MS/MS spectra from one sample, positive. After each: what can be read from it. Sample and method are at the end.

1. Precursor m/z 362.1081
85.0286 | 65 (C4H5O2+) / 86.0964 | 46 / 111.0442 | 124 (C6H7O2+) / 114.0662 | 123 / 116.0705 | 299 / 125.0597 | 304 (C7H9O2+) / 151.0389 | 123 (C8H7O3+) / 151.0751 | 71 (C9H11O2+) / 167.9828 | 50 / 169.0495 | 1000 (C8H9O4+) / 171.0762 | 104 / 188.0703 | 50 (C11H10NO2+) / 320.0287 | 48
ID: The ion is C14H20NO10+. Observed at 0.9 min.

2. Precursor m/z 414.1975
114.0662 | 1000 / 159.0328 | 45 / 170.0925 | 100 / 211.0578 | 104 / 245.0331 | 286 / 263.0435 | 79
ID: Unassigned. Observed at 0.9 min.

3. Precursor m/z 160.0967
57.0703 | 565 (C4H9+) / 68.0498 | 1000 (C4H6N+ loss of C3H8O3) / 72.0810 | 379 (C4H10N+ loss of C3H4O3) / 76.0395 | 462 (C2H6NO2+ loss of C5H8O) / 85.0648 | 306 (C5H9O+ loss of C2H5NO2) / 98.0599 | 99 (C5H8NO+ loss of C2H6O2) / 100.0756 | 381 (C5H10NO+ loss of C2H4O2) / 113.9637 | 228 / 114.0913 | 198 (C6H12NO+ loss of CH2O2) / 131.9741 | 130 / 132.9694 | 504 / 142.0862 | 164 (C7H12NO2+ loss of H2O) / 150.9800 | 326 / 160.0967 | 206 (C7H14NO3+ precursor)
ID: C7H14NO3+; most likely C7H13NO3 as [M+H]+. No structure assigned. Observed at 1.0 min.
Candidates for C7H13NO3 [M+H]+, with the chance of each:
10% Gly-C5:0, CCCCC(=O)NCC(=O)O
90% something else

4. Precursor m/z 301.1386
81.0700 | 328 (C6H9+) / 84.0445 | 646 (C4H6NO+) / 85.0285 | 1000 (C4H5O2+) / 95.0854 | 228 (C7H11+) / 109.0648 | 344 (C7H9O+) / 123.0803 | 214 (C8H11O+) / 127.0753 | 289 (C7H11O2+) / 129.0658 | 384 (C5H9N2O2+) / 130.0498 | 686 (C5H8NO3+) / 137.0596 | 733 (C8H9O2+) / 147.0763 | 229 (C5H11N2O3+) / 154.0862 | 337 (C8H12NO2+) / 155.0702 | 177 (C8H11O3+) / 172.0968 | 628 (C8H14NO3+)
ID: The ion is C13H21N2O6+. Observed at 0.9 min.

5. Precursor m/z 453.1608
70.0292 | 429 (C3H4NO+) / 99.0554 | 98 (C4H7N2O+) / 114.0661 | 193 (C4H8N3O+) / 120.0809 | 833 (C8H10N+) / 127.0502 | 387 (C5H7N2O2+) / 130.0651 | 284 (C9H8N+) / 145.0609 | 434 (C5H9N2O3+) / 153.0909 | 99 (C9H13O2+) / 166.0862 | 833 (C9H12NO2+) / 173.0559 | 1000 (C6H9N2O4+) / 198.0874 | 101 (C8H12N3O3+) / 235.1080 | 258 (C12H15N2O3+) / 281.1113 | 461 / 288.0816 | 712 (C10H14N3O7+)
ID: C19H25N4O9+; most likely C19H24N4O9 as [M+H]+. No structure assigned. Observed at 1.1 min.
Candidates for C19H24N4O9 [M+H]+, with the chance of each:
7% NCC(=O)NC(CC(=O)O)C(=O)NC(CC(=O)O)C(=O)NC(Cc1ccccc1)C(=O)O (in silico)
4% NC(CC(=O)O)C(=O)NCC(=O)NC(CC(=O)O)C(=O)NC(Cc1ccccc1)C(=O)O (in silico)
89% something else

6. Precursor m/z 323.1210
61.0400 | 97 / 70.0654 | 23 (C4H8N+) / 85.0285 | 23 (C4H5O2+) / 114.0664 | 25 / 123.0528 | 82 (C4H8N2NaO+) / 151.0477 | 66 (C5H8N2NaO2+) / 152.0318 | 104 (C5H7NNaO3+) / 169.0584 | 71 (C5H10N2NaO3+) / 176.0681 | 50 (C8H11NNaO2+) / 195.0629 | 91 (C8H12NaO4+) / 219.0720 | 29 / 278.0993 | 60 (C12H17NNaO5+ loss of CH3NO) / 306.0942 | 216 (C13H17NNaO6+ loss of NH3) / 323.1211 | 1000 (C13H20N2NaO6+ precursor)
ID: C13H20N2NaO6+; most likely C13H20N2O6 as [M+Na]+. No structure assigned. Likely class: Carboxylic acids and derivatives. Observed at 0.8 min.

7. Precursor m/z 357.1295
85.0285 | 49 (C4H5O2+) / 132.0444 | 210 (C8H6NO+) / 141.0181 | 61 (C6H5O4+) / 164.0706 | 1000 (C9H10NO2+) / 176.0705 | 108 (C10H10NO2+) / 180.1019 | 51 (C10H14NO2+) / 188.0706 | 80 (C11H10NO2+) / 206.0811 | 56 (C11H12NO3+) / 229.0735 | 107 (C13H11NO3+•) / 236.9846 | 46 / 260.0914 | 61 (C14H14NO4+ loss of CH7NO4) / 279.0055 | 81 / 322.0916 | 45 (C15H16NO7+ loss of H2O + NH3) / 340.1031 | 50 (C15H18NO8+ loss of NH3)
ID: C15H21N2O8+; most likely C15H17NO8 as [M+NH4]+. No structure assigned. Observed at 1.1 min.
Candidates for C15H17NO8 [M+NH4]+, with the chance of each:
10% 6-Hydroxy-5-methoxyindole glucuronide, COc1cc2cc[nH]c2cc1OC1OC(C(=O)O)C(O)C(O)C1O
4% 5-Hydroxy-6-methoxyindole glucuronide, COc1cc2[nH]ccc2cc1OC1OC(C(=O)O)C(O)C(O)C1O
86% something else

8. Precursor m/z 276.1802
60.0811 | 124 (C3H10N+) / 61.0400 | 181 / 69.0701 | 66 (C5H9+) / 85.0284 | 1000 (C4H5O2+) / 103.0388 | 84 (C4H7O3+) / 115.0752 | 87 (C6H11O2+) / 128.0704 | 94 (C6H10NO2+) / 137.0597 | 57 (C8H9O2+) / 145.0495 | 99 (C6H9O4+) / 151.0753 | 173 (C9H11O2+) / 179.0699 | 67 / 197.0803 | 48 / 217.1069 | 77 (C10H17O5+ loss of C3H9N) / 276.1798 | 613 (C13H26NO5+ precursor)
ID: CAR 6:0;O, C13H25NO5, [M+H]+; acylcarnitine by its class-specific fragments. Observed at 1.0 min.

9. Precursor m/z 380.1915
70.0654 | 175 / 85.0287 | 234 (C4H5O2+) / 93.0698 | 1000 (C7H9+) / 105.0700 | 315 (C8H9+) / 107.0491 | 204 (C7H7O+) / 107.0855 | 399 (C8H11+) / 113.0232 | 101 (C5H5O3+) / 114.0661 | 988 / 123.1166 | 624 (C9H15+) / 133.1012 | 716 (C10H13+) / 141.0181 | 580 (C6H5O4+) / 151.1116 | 716 (C10H15O+) / 159.0290 | 293 (C6H7O5+) / 205.0468 | 95
ID: C16H30NO9+; most likely C16H26O9 as [M+NH4]+. No structure assigned. Observed at 0.8 min.

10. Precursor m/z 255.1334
82.0652 | 207 (C5H8N+) / 84.0808 | 610 (C5H10N+) / 100.0756 | 847 (C5H10NO+) / 110.0712 | 77 / 126.0913 | 221 (C7H12NO+) / 149.1075 | 96 (C9H13N2+) / 150.0913 | 334 (C9H12NO+) / 167.1179 | 827 (C9H15N2O+ loss of C3H4O3) / 169.1335 | 1000 (C9H17N2O+ loss of C3H2O3) / 177.0295 | 104 / 209.1284 | 557 (C11H17N2O2+ loss of CH2O2) / 213.1233 | 137 (C10H17N2O3+ loss of C2H2O) / 237.1234 | 111 (C12H17N2O3+ loss of H2O) / 255.1337 | 108 (C12H19N2O4+ precursor)
ID: C12H19N2O4+; most likely C12H18N2O4 as [M+H]+. No structure assigned. Observed at 1.1 min.
Candidates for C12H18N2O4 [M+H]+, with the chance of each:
10% CC#CC(=O)NCCCCC(NC(C)=O)C(=O)O (in silico)
7% 2-acetamido-6-(5-oxo-2H-pyrrol-1-yl)hexanoic acid, CC(=O)NC(CCCCN1CC=CC1=O)C(=O)O
83% something else

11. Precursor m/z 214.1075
61.0400 | 335 / 70.0654 | 777 (C4H8N+) / 72.0810 | 869 (C4H10N+) / 84.0445 | 670 (C4H6NO+) / 86.0965 | 556 (C5H12N+) / 124.0758 | 408 (C7H10NO+ loss of C3H6O3) / 130.0499 | 1000 (C5H8NO3+ loss of C5H8O) / 135.0915 | 337 / 136.0394 | 456 (C7H6NO2+ loss of C3H10O2) / 151.0752 | 353 (C9H11O2+ loss of CH5NO2) / 168.1017 | 520 (C9H14NO2+ loss of CH2O2) / 177.1020 | 568 / 195.1123 | 449 / 214.1075 | 782 (C10H16NO4+ precursor)
ID: C10H16NO4+; most likely C10H15NO4 as [M+H]+. No structure assigned. Observed at 0.8 min.

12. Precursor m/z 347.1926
60.0448 | 208 (C2H6NO+) / 72.0810 | 93 (C4H10N+) / 84.0445 | 112 (C4H6NO+) / 85.0285 | 152 (C4H5O2+) / 86.0965 | 330 (C5H12N+) / 88.0393 | 110 (C3H6NO2+) / 106.0498 | 1000 (C3H8NO3+) / 114.0912 | 64 (C6H12NO+) / 153.0546 | 59 (C8H9O3+) / 155.0701 | 71 (C8H11O3+) / 197.1283 | 462 (C10H17N2O2+) / 205.0820 | 67 (C7H13N2O5+) / 225.1228 | 90 (C11H17N2O3+) / 312.1551 | 134 (C14H22N3O5+ loss of H2O + NH3)
ID: C14H27N4O6+; most likely C14H23N3O6 as [M+NH4]+. No structure assigned. Observed at 1.1 min.
Candidates, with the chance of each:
5% Gln-Ile-Ser, CCC(C)C(NC(=O)C(N)CCC(N)=O)C(=O)NC(CO)C(=O)O as [M+H]+
5% Gln-Leu-Ser, CC(C)CC(NC(=O)C(N)CCC(N)=O)C(=O)NC(CO)C(=O)O as [M+H]+
4% CC(C)CC(NC(=O)C1CCC(=O)N1)C(=O)NC(CO)C(=O)O as [M+NH4]+ (in silico)
86% something else

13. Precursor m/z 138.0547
55.0183 | 203 (C3H3O+ loss of C4H5NO) / 67.0545 | 258 (C5H7+ loss of C2HNO2) / 79.0543 | 225 (C6H7+ loss of CHNO2) / 81.0700 | 552 / 82.0652 | 346 (C5H8N+ loss of C2O2) / 83.0492 | 463 (C5H7O+ loss of C2HNO) / 93.0699 | 167 / 95.0491 | 321 (C6H7O+ loss of HNCO) / 109.0648 | 315 / 110.0601 | 806 (C6H8NO+ loss of CO) / 120.0444 | 564 (C7H6NO+ loss of H2O) / 121.0396 | 477 / 122.0599 | 180 / 138.0549 | 1000 (C7H8NO2+ precursor)
ID: The ion is C7H8NO2+. Observed at 1.0 min.

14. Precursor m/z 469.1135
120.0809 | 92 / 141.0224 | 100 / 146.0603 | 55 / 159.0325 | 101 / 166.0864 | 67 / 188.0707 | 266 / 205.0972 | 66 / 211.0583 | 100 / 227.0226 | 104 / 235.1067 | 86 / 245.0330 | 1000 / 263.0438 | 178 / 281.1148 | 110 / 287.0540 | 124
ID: No annotation. Observed at 0.9 min.

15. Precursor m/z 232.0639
61.0400 | 451 / 72.0810 | 1000 (C4H10N+) / 85.0285 | 570 (C4H5O2+) / 133.0647 | 122 (C9H9O+ loss of H5NO3S) / 134.0600 | 256 (C8H8NO+ loss of CH6O3S) / 137.0597 | 322 (C8H9O2+ loss of CH5NO2S) / 144.0478 | 817 (C6H10NOS+ loss of C3H4O3) / 151.0753 | 844 (C9H11O2+ loss of H3NO2S) / 155.0703 | 112 (C8H11O3+ loss of CH3NOS) / 162.0582 | 309 (C6H12NO2S+ loss of C3H2O2) / 168.0479 | 215 (C8H10NOS+ loss of CH2O2 + H2O) / 173.0809 | 124 (C8H13O4+ loss of CHNS) / 179.0702 | 343 / 197.0809 | 211
ID: The ion is C9H14NO4S+. Observed at 1.1 min.
Candidates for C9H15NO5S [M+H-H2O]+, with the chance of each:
7% CC(=O)NC(CSCC(C)C(=O)O)C(=O)O
3% CC(=O)NC(CSCCCC(=O)O)C(=O)O (in silico)
90% something else

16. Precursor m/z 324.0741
61.0401 | 72 / 117.0698 | 110 (C9H9+) / 123.0441 | 44 (C7H7O2+) / 131.0491 | 1000 (C9H7O+) / 132.0524 | 50 / 145.0647 | 50 (C10H9O+) / 149.0597 | 411 (C9H9O2+) / 163.0752 | 96 (C10H11O2+) / 191.0699 | 99 / 203.0004 | 55 (C7H7O5S+) / 209.0801 | 156 / 229.0164 | 560 (C9H9O5S+ loss of C2H9NO3) / 243.0317 | 91 (C10H11O5S+ loss of CH7NO3) / 289.0370 | 417 (C11H13O7S+ loss of H2O + NH3)
ID: C11H18NO8S+; most likely C11H14O8S as [M+NH4]+. No structure assigned. Observed at 1.1 min.
Candidates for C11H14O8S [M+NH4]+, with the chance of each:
25% 4-hydroxy-5-(4-hydroxy-3-sulfooxyphenyl)pentanoic acid, O=C(O)CCC(O)Cc1ccc(O)c(OS(=O)(=O)O)c1
7% 4-Hydroxy-5-(3',4'-dihydroxyphenyl)-valeric acid 4'-sulfate, O=C(O)CCC(O)Cc1ccc(OS(=O)(=O)O)c(O)c1
3% 4-hydroxy-5-(dihydroxyphenyl)-valeric acid-O-sulphate, O=C(CCC(O)Cc1ccc(O)c(O)c1)OS(=O)(=O)O
65% something else

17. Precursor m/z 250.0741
61.0400 | 491 / 69.0338 | 300 (C4H5O+) / 76.0217 | 651 (C2H6NS+) / 118.0320 | 658 (C4H8NOS+) / 119.0161 | 510 (C4H7O2S+) / 129.0546 | 487 (C6H9O3+) / 137.0597 | 642 (C8H9O2+) / 144.0478 | 1000 (C6H10NOS+) / 146.0270 | 345 (C5H8NO2S+) / 162.0583 | 452 (C6H12NO2S+ loss of C3H4O3) / 168.0478 | 325 (C8H10NOS+ loss of CH6O4) / 191.0371 | 432 (C7H11O4S+ loss of C2H5NO) / 204.0689 | 637 (C8H14NO3S+ loss of CH2O2) / 233.0841 | 303
ID: C9H16NO5S+; most likely C9H15NO5S as [M+H]+. No structure assigned. Observed at 1.0 min.
Candidates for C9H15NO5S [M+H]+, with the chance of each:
35% CC(=O)NC(CSCC(C)C(=O)O)C(=O)O
26% 3-[(2R)-2-acetamido-2-carboxyethyl]sulfanylbutanoic acid, CC(=O)NC(CSC(C)CC(=O)O)C(=O)O
39% something else

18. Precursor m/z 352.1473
61.0401 | 129 / 120.0806 | 70 (C8H10N+) / 128.0317 | 626 (C3H7NNaO3+) / 136.0758 | 68 (C8H10NO+) / 182.0806 | 71 (C9H12NO3+) / 206.0119 | 88 / 219.1110 | 129 (C10H16N2NaO2+) / 224.0230 | 335 / 247.1059 | 365 (C11H16N2NaO3+) / 248.0348 | 117 / 266.0437 | 121 / 287.9848 | 74 / 334.1370 | 147 (C14H21N3NaO5+ loss of H2O) / 352.1480 | 1000 (C14H23N3NaO6+ precursor)
ID: C14H23N3NaO6+; most likely C14H23N3O6 as [M+Na]+. No structure assigned. Observed at 1.1 min.

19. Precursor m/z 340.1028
120.0807 | 86 (C8H10N+) / 127.0753 | 78 (C7H11O2+) / 128.0789 | 72 / 132.0443 | 377 (C8H6NO+) / 141.0182 | 47 (C6H5O4+) / 164.0706 | 1000 (C9H10NO2+) / 165.0745 | 55 / 166.0863 | 70 (C9H12NO2+) / 176.0707 | 131 (C10H10NO2+) / 188.0705 | 63 (C11H10NO2+) / 206.0821 | 70 (C11H12NO3+) / 229.0737 | 53 / 239.0222 | 50 / 304.0798 | 46
ID: C15H18NO8+; most likely C15H17NO8 as [M+H]+. No structure assigned. Observed at 1.2 min.

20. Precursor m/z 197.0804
55.0183 | 76 (C3H3O+) / 81.0700 | 88 (C6H9+) / 91.0542 | 84 (C7H7+) / 105.0699 | 173 (C8H9+ loss of C2H4O4) / 109.0648 | 188 (C7H9O+ loss of C3H4O3) / 111.0441 | 78 (C6H7O2+ loss of C4H6O2) / 121.0284 | 1000 (C7H5O2+ loss of C3H8O2) / 122.0317 | 183 / 123.0804 | 183 (C8H11O+ loss of C2H2O3) / 133.0647 | 174 (C9H9O+ loss of CH2O2 + H2O) / 136.0393 | 136 / 137.0597 | 347 (C8H9O2+ loss of C2H4O2) / 151.0755 | 553 (C9H11O2+ loss of CH2O2) / 152.0814 | 138
ID: The ion is C10H13O4+. Observed at 1.0 min.

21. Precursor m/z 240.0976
61.0400 | 394 / 70.0654 | 615 (C4H8N+) / 89.0598 | 666 (C4H9O2+) / 105.0335 | 1000 (C7H5O+) / 114.0663 | 664 (C4H8N3O+) / 128.1069 | 389 (C7H14NO+) / 133.0857 | 288 / 134.0963 | 244 (C9H12N+) / 140.0455 | 279 (C5H6N3O2+) / 165.1022 | 266 (C9H13N2O+ loss of CHNO3) / 180.0651 | 467 (C9H10NO3+ loss of CH4N2O) / 181.0399 | 246 / 194.0928 | 936 (C9H12N3O2+ loss of CH2O2) / 240.0979 | 693 (C10H14N3O4+ precursor)
ID: The ion is C10H14N3O4+. Observed at 1.0 min.

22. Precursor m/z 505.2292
84.0444 | 563 (C4H6NO+) / 109.0649 | 249 (C7H9O+) / 127.0752 | 244 (C7H11O2+) / 129.0658 | 550 (C5H9N2O2+) / 130.0498 | 658 (C5H8NO3+) / 137.0596 | 851 (C8H9O2+) / 147.0762 | 261 (C5H11N2O3+) / 154.0860 | 401 (C8H12NO2+) / 172.0969 | 1000 (C8H14NO3+) / 188.0705 | 468 (C11H10NO2+) / 238.1064 | 204 (C12H16NO4+) / 265.1180 | 342 (C13H17N2O4+) / 283.1285 | 471 (C13H19N2O5+) / 301.1390 | 605 (C13H21N2O6+)
ID: C24H33N4O8+; most likely C24H32N4O8 as [M+H]+. No structure assigned. Likely class: Carboxylic acids and derivatives. Observed at 0.9 min.

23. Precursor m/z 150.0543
59.0496 | 77 / 61.0400 | 44 / 73.0650 | 72 / 86.0601 | 432 / 89.0184 | 51 / 98.0237 | 204 (C4H4NO2+ loss of C4H4) / 103.0389 | 143 / 121.0283 | 77 (C7H5O2+ loss of CH3N) / 132.0443 | 1000 (C8H6NO+ loss of H2O) / 133.0479 | 42 / 150.0548 | 108 (C8H8NO2+ precursor)
ID: The ion is C8H8NO2+. Observed at 0.8 min.

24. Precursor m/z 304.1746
60.0812 | 230 (C3H10N+) / 69.0702 | 78 (C5H9+) / 85.0285 | 1000 (C4H5O2+) / 86.0318 | 58 / 97.0648 | 95 (C6H9O+) / 115.0754 | 132 (C6H11O2+) / 125.0597 | 604 (C7H9O2+) / 143.0703 | 406 (C7H11O3+) / 144.1019 | 66 (C7H14NO2+) / 161.0809 | 155 (C7H13O4+) / 199.0966 | 49 (C10H15O4+) / 227.0915 | 227 (C11H15O5+ loss of C3H11NO) / 245.1018 | 181 (C11H17O6+ loss of C3H9N) / 304.1746 | 918 (C14H26NO6+ precursor)
ID: Lipid: CAR 7:1;O2 (C14H25NO6, [M+H]+). Observed at 0.9 min.

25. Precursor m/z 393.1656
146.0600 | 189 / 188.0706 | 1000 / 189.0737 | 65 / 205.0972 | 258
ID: Not annotated. Observed at 0.9 min.

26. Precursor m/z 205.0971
111.0440 | 45 / 118.0650 | 96 (C8H8N+ loss of C3H5NO2) / 129.0545 | 250 / 132.0807 | 49 (C9H10N+ loss of C2H3NO2) / 144.0807 | 142 (C10H10N+ loss of CH3NO2) / 146.0600 | 874 (C9H8NO+ loss of C2H5NO) / 159.0917 | 96 (C10H11N2+ loss of CH2O2) / 170.0600 | 49 (C11H8NO+ loss of H2O + NH3) / 188.0705 | 1000 (C11H10NO2+ loss of NH3) / 189.0743 | 76
ID: C11H12N2O2, seen as [M+H]+. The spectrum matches Tryptophan, NC(Cc1c[nH]c2ccccc12)C(=O)O (MSI level 2). The spectrum does not separate it from O=C(O)CNCc1c[nH]c2ccccc12. May be an in-source fragment of scan 25. Observed at 0.8 min.

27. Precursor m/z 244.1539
60.0811 | 50 (C3H10N+) / 83.0492 | 141 (C5H7O+) / 84.0808 | 78 (C5H10N+) / 85.0285 | 1000 (C4H5O2+) / 98.0965 | 58 (C6H12N+) / 101.0597 | 47 (C5H9O2+) / 130.0499 | 70 (C5H8NO3+) / 185.0808 | 271 (C9H13O4+ loss of C3H9N) / 244.1538 | 227 (C12H22NO4+ precursor)
ID: The ion is C12H22NO4+. Observed at 1.1 min.

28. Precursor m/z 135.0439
79.0544 | 1000 (C6H7+ loss of C2O2) / 80.0498 | 78 / 80.0578 | 46 / 91.0542 | 152 (C7H7+ loss of CO2) / 93.0699 | 43 / 95.0491 | 235 / 96.0444 | 411 / 105.0335 | 48 (C7H5O+ loss of CH2O) / 106.0652 | 68 / 107.0491 | 703 (C7H7O+ loss of CO) / 107.0853 | 57 / 108.0443 | 86 / 124.0393 | 805 / 135.0441 | 357 (C8H7O2+ precursor)
ID: The ion is C8H7O2+. Possibly formed in the source. Observed at 0.9 min.

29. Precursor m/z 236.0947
55.0547 | 229 (C4H7+) / 69.0701 | 219 (C5H9+) / 84.0444 | 295 (C4H6NO+) / 88.0393 | 210 (C3H6NO2+) / 105.0004 | 275 (C3H5O2S+) / 105.0370 | 214 (C4H9OS+) / 115.0753 | 423 (C6H11O2+) / 122.0268 | 180 (C3H8NO2S+) / 128.1069 | 788 (C7H14NO+) / 130.0499 | 943 (C5H8NO3+) / 131.0524 | 1000 (C6H11OS+) / 177.0579 | 851 (C7H13O3S+ loss of C2H5NO) / 192.1051 | 209 (C8H18NO2S+ loss of CO2) / 194.0840 | 235 (C7H16NO3S+ loss of C2H2O)
ID: C9H18NO4S+; most likely C9H17NO4S as [M+H]+. No structure assigned. Likely class: Carboxylic acids and derivatives. Observed at 1.0 min.
Candidates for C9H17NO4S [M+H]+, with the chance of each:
12% 2-acetamido-3-(4-hydroxybutan-2-ylsulfanyl)propanoic acid, CC(=O)NC(CSC(C)CCO)C(=O)O
5% CC(=O)NC(CSCC(C)CO)C(=O)O
83% something else

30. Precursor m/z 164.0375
69.0338 | 83 (C4H5O+ loss of CH5NO2S) / 76.0218 | 495 (C2H6NS+ loss of C3H4O3) / 84.9598 | 150 / 91.0541 | 59 / 100.0757 | 249 (C5H10NO+ loss of O2S) / 105.0005 | 167 (C3H5O2S+ loss of C2H5NO) / 118.0322 | 82 (C4H8NOS+ loss of CH2O2) / 119.0163 | 63 (C4H7O2S+ loss of CH3NO) / 122.0270 | 1000 (C3H8NO2S+ loss of C2H2O) / 122.0598 | 72 / 123.0439 | 64 / 136.0756 | 61 / 141.0250 | 143 / 147.0467 | 103
ID: The ion is C5H10NO3S+. Observed at 0.8 min.

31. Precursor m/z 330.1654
60.0448 | 347 (C2H6NO+) / 84.0444 | 215 (C4H6NO+) / 86.0965 | 603 (C5H12N+) / 88.0393 | 109 (C3H6NO2+) / 106.0498 | 1000 (C3H8NO3+) / 129.0658 | 78 (C5H9N2O2+) / 141.0657 | 69 (C6H9N2O2+) / 197.1284 | 556 (C10H17N2O2+) / 224.0226 | 48 / 225.1234 | 74 (C11H17N2O3+) / 312.1547 | 71 (C14H22N3O5+ loss of H2O)
ID: The ion is C14H24N3O6+. Observed at 1.1 min.
Candidates, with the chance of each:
12% Glu-Leu-Ser, CC(C)CC(NC(=O)C(N)CCC(=O)O)C(=O)NC(CO)C(=O)O as [M+H-H2O]+
7% CC(C)CC(NC(=O)C1CCC(=O)N1)C(=O)NC(CO)C(=O)O as [M+H]+ (in silico)
4% Glu-Ile-Ser, CCC(C)C(NC(=O)C(N)CCC(=O)O)C(=O)NC(CO)C(=O)O as [M+H-H2O]+
77% something else

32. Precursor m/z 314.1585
60.0812 | 86 (C3H10N+) / 79.0544 | 69 (C6H7+) / 85.0285 | 1000 (C4H5O2+) / 100.0758 | 47 (C5H10NO+) / 107.0491 | 133 (C7H7O+) / 135.0440 | 120 (C8H7O2+) / 149.0599 | 45 (C9H9O2+) / 153.0547 | 107 (C8H9O3+) / 169.1336 | 61 / 209.0806 | 155 (C11H13O4+) / 255.0861 | 83 (C12H15O6+ loss of C3H9N) / 314.1591 | 481 (C15H24NO6+ precursor)
ID: The ion is C15H24NO6+. Observed at 1.0 min.

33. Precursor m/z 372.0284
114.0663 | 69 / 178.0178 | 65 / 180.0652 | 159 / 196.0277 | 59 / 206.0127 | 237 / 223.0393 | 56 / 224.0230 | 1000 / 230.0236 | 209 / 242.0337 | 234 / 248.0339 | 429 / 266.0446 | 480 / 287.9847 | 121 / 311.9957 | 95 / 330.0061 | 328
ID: No annotation. Observed at 1.1 min.

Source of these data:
Source: Homo sapiens
Instrument: Q Exactive
Material: urine
Clinical group: type 1 diabetes, overweight
Method: C18 RP-UHPLC, positive mode, Q Exactive
Dataset: IIN - Seed Urine Data
Keywords: Urine, Diabetes, Human
Repository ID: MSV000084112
